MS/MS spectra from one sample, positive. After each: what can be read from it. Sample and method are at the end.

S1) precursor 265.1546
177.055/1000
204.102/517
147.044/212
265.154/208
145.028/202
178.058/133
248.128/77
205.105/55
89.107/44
[M+H]+ of C14H20N2O3. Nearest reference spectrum Feruloylputrescine, COc1cc(C=CC(=O)NCCCCN)ccc1O; the fit is partial, so an isomer is as likely. (Phenylpropanoids and polyketides > Cinnamic acids and derivatives). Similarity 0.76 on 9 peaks. RT = 1.6 min.
Peaks:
- 265.154 C14H21N2O3+ precursor
- 248.128 C14H18NO3+
- 177.055 C10H9O3+
- 147.044 C9H7O2+
- 145.028 C9H5O2+
- 89.107 C4H13N2+

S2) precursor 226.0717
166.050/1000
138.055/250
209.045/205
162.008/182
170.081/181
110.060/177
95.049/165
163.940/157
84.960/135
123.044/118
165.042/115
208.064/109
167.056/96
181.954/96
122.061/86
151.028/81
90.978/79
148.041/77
Likely formula C10H11NO5 ([M+H]+, ion C10H12NO5+). (p = 0.95). RT = 1.6 min.
Peaks:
- 209.045 C10H9O5+
- 170.081 C8H12NO3+
- 166.050 C8H8NO3+
- 165.042 C8H7NO3+•
- 138.055 C7H8NO2+
- 123.044 C7H7O2+
- 110.060 C6H8NO+
- 95.049 C6H7O+

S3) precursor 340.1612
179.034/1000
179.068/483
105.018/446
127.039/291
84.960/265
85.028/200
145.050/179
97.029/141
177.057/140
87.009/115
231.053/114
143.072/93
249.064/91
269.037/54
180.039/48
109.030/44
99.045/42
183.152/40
Likely formula C13H22O9 ([M+NH4]+, ion C13H26NO9+). (p = 0.99). RT = 1.7 min.
Peaks:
- 179.034 C9H7O4+
- 177.057 C13H7N+•
- 145.050 C6H9O4+
- 127.039 C6H7O3+
- 105.018 C3H5O4+
- 99.045 C5H7O2+
- 97.029 C5H5O2+
- 87.009 C3H3O3+
- 85.028 C4H5O2+

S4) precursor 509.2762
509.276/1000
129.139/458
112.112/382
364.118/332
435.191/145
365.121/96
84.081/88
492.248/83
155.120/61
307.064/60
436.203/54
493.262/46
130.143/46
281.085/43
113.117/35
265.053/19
Likely formula C28H36N4O5 ([M+H]+, ion C28H37N4O5+). (p = 0.97). RT = 1.7 min.
Peaks:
- 509.276 C28H37N4O5+ precursor
- 492.248 C28H34N3O5+
- 435.191 C25H27N2O5+
- 364.118 C21H18NO5+
- 129.139 C7H17N2+
- 112.112 C7H14N+
- 84.081 C5H10N+

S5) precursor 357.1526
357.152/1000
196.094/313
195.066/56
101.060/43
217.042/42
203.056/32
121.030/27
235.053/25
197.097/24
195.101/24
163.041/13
Unassigned. RT = 1.7 min

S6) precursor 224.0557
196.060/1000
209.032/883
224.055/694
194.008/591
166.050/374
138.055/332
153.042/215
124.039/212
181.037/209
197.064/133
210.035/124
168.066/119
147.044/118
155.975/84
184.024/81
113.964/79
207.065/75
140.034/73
Ion formula probably C10H10NO5+. (p = 0.81). RT = 1.7 min.
Peaks:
- 224.055 C10H10NO5+ precursor
- 209.032 C9H7NO5+•
- 196.060 C9H10NO4+
- 184.024 C7H6NO5+
- 181.037 C8H7NO4+•
- 168.066 C8H10NO3+
- 166.050 C8H8NO3+
- 153.042 C7H7NO3+•
- 147.044 C9H7O2+
- 140.034 C6H6NO3+
- 138.055 C7H8NO2+
- 124.039 C6H6NO2+

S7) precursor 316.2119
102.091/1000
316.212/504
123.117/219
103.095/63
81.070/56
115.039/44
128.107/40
Likely formula C16H29NO5 ([M+H]+, ion C16H30NO5+). Class: Fatty Acyls. (p = 0.92). RT = 1.8 min.
Chance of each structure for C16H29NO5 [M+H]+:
- 0.11 COC(=O)CCC(=O)OCCN1C(C)(C)CC(O)CC1(C)C
- 0.03 CC1(C)CC(OC(=O)CCCC(=O)O)CC(C)(C)N1CCO (in silico)
- 0.03 COC(=O)CCC(=O)OC1CC(C)(C)N(CCO)C(C)(C)C1 (in silico)
- 0.83 other
Peaks:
- 316.212 C16H30NO5+ precursor
- 128.107 C7H14NO+
- 123.117 C9H15+
- 115.039 C5H7O3+
- 102.091 C5H12NO+
- 81.070 C6H9+

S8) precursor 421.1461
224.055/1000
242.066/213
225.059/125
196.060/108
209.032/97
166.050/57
Likely formula C16H21NO11 ([M+NH4]+, ion C16H25N2O11+). (p = 0.99). RT = 1.8 min.
Chance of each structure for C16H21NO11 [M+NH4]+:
- 0.30 COc1ccc2c(c1OC)OC(OC1OC(CO)C(O)C(O)C1O)C(=O)N2O
- 0.70 other
Peaks:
- 242.066 C10H12NO6+
- 224.055 C10H10NO5+
- 196.060 C9H10NO4+
- 166.050 C8H8NO3+

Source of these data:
Organism: Zea mays
Mass spectrometer: Q-Exactive
Preparation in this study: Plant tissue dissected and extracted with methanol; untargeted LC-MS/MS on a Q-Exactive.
Sample: treatment: untreated control; material: corn plant tissue; extract: methanol
Data set: Corn-Bacillus Interaction V
Tags: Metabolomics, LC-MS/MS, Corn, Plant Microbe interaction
